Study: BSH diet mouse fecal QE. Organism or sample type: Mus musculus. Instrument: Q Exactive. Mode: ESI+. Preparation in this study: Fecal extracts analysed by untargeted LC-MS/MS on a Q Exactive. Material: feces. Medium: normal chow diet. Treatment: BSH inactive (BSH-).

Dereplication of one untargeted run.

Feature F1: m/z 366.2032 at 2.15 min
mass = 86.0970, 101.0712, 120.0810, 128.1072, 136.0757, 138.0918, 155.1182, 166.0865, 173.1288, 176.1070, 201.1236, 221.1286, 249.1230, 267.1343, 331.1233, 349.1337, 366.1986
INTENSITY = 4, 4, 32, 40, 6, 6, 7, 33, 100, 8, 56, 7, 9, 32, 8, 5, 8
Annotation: C18H28N3O5+; most likely C18H27N3O5 as [M+H]+. No structure assigned. Class: Polypeptides.
Chance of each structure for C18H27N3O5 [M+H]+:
- Val-Thr-Phe, CC(C)C(N)C(=O)NC(C(=O)NC(Cc1ccccc1)C(=O)O)C(C)O, p=0.44
- none of these, p=0.56
Peaks:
- 86.0970: C5H12N+
- 101.0712: C4H9N2O+
- 120.0810: C8H10N+
- 128.1072: C7H14NO+
- 136.0757: C8H10NO+
- 138.0918: C8H12NO+
- 155.1182: C8H15N2O+
- 166.0865: C9H12NO2+
- 173.1288: C8H17N2O2+
- 176.1070: C11H14NO+
- 201.1236: C9H17N2O3+
- 221.1286: C12H17N2O2+
- 249.1230: C13H17N2O3+
- 267.1343: C13H19N2O4+ (C5H9NO lost)
- 366.1986: C18H28N3O5+ (precursor)

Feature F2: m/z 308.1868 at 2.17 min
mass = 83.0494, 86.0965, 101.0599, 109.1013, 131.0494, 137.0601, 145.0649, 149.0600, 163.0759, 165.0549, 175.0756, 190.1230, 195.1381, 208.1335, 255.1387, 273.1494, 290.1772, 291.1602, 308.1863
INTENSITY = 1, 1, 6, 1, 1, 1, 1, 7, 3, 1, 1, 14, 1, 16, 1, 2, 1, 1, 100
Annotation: Ion formula probably C17H26NO4+.
Peaks:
- 83.0494: C5H7O+
- 86.0965: C5H12N+
- 101.0599: C5H9O2+
- 109.1013: C8H13+
- 131.0494: C9H7O+
- 137.0601: C8H9O2+
- 145.0649: C10H9O+
- 149.0600: C9H9O2+
- 163.0759: C10H11O2+
- 165.0549: C9H9O3+
- 175.0756: C11H11O2+
- 190.1230: C12H16NO+
- 195.1381: C12H19O2+
- 208.1335: C12H18NO2+
- 255.1387: C17H19O2+ (2 H2O + NH3 lost)
- 273.1494: C17H21O3+ (H2O + NH3 lost)
- 291.1602: C17H23O4+ (NH3 lost)
- 308.1863: C17H26NO4+ (precursor)

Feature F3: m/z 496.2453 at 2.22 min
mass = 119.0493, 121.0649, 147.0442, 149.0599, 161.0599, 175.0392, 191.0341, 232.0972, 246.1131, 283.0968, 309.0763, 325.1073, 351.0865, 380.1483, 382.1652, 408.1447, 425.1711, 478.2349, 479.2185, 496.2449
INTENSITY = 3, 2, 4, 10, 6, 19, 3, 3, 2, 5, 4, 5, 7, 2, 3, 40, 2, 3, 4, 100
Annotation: C27H34N3O6+; most likely C27H33N3O6 as [M+H]+. No structure assigned.
Chance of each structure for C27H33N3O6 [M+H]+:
- COc1c2ccc(c1OC)Oc1cc(ccc1O)C=CC(=O)NCCCNCCCCNC(=O)C=C2, p=0.09
- COc1ccc2cc1Oc1cc(cc(OC)c1O)C=CC(=O)NCCCCNCCCNC(=O)C=C2, p=0.06
- COc1cc2ccc1Oc1cc(cc(OC)c1O)C=CC(=O)NCCCCNCCCNC(=O)C=C2 (in silico), p=0.04
- COc1cc2ccc1Oc1cc(cc(OC)c1O)C=CC(=O)NCCCNCCCCNC(=O)C=C2 (in silico), p=0.03
- none of these, p=0.78
Peaks:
- 119.0493: C8H7O+
- 121.0649: C8H9O+
- 147.0442: C9H7O2+
- 149.0599: C9H9O2+
- 161.0599: C10H9O2+
- 175.0392: C10H7O3+
- 191.0341: C10H7O4+
- 232.0972: C13H14NO3+
- 246.1131: C14H16NO3+
- 283.0968: C17H15O4+
- 309.0763: C18H13O5+
- 325.1073: C19H17O5+
- 351.0865: C20H15O6+
- 382.1652: C22H24NO5+
- 408.1447: C23H22NO6+ (C4H12N2 lost)
- 425.1711: C23H25N2O6+ (C4H9N lost)
- 478.2349: C27H32N3O5+ (H2O lost)
- 479.2185: C27H31N2O6+ (NH3 lost)
- 496.2449: C27H34N3O6+ (precursor)

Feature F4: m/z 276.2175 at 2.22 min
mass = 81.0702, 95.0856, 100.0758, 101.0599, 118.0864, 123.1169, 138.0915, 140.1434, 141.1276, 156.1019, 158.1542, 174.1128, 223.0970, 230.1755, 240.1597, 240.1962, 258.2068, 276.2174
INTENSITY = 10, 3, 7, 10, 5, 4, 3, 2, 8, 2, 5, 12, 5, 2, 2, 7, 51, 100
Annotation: C14H30NO4+; most likely C14H29NO4 as [M+H]+. No structure assigned.
Peaks:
- 81.0702: C6H9+
- 95.0856: C7H11+
- 100.0758: C5H10NO+
- 101.0599: C5H9O2+
- 118.0864: C5H12NO2+
- 123.1169: C9H15+
- 138.0915: C8H12NO+
- 140.1434: C9H18N+
- 141.1276: C9H17O+
- 158.1542: C9H20NO+
- 174.1128: C8H16NO3+
- 230.1755: C12H24NO3+ (C2H6O lost)
- 240.1962: C14H26NO2+ (2 H2O lost)
- 258.2068: C14H28NO3+ (H2O lost)
- 276.2174: C14H30NO4+ (precursor)

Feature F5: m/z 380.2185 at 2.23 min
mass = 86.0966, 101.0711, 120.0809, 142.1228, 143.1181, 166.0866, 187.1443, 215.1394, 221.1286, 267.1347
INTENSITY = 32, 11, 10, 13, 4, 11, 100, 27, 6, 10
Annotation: C19H30N3O5+; most likely C19H29N3O5 as [M+H]+. No structure assigned. Class: Polypeptides.
Chance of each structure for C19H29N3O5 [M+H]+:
- Thr-Ile-Phe, CCC(C)C(NC(=O)C(N)C(C)O)C(=O)NC(Cc1ccccc1)C(=O)O, p=0.44
- Thr-Leu-Phe, CC(C)CC(NC(=O)C(N)C(C)O)C(=O)NC(Cc1ccccc1)C(=O)O, p=0.07
- none of these, p=0.49
Peaks:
- 86.0966: C5H12N+
- 101.0711: C4H9N2O+
- 120.0809: C8H10N+
- 142.1228: C8H16NO+
- 143.1181: C7H15N2O+
- 166.0866: C9H12NO2+
- 187.1443: C9H19N2O2+
- 215.1394: C10H19N2O3+
- 221.1286: C12H17N2O2+
- 267.1347: C13H19N2O4+
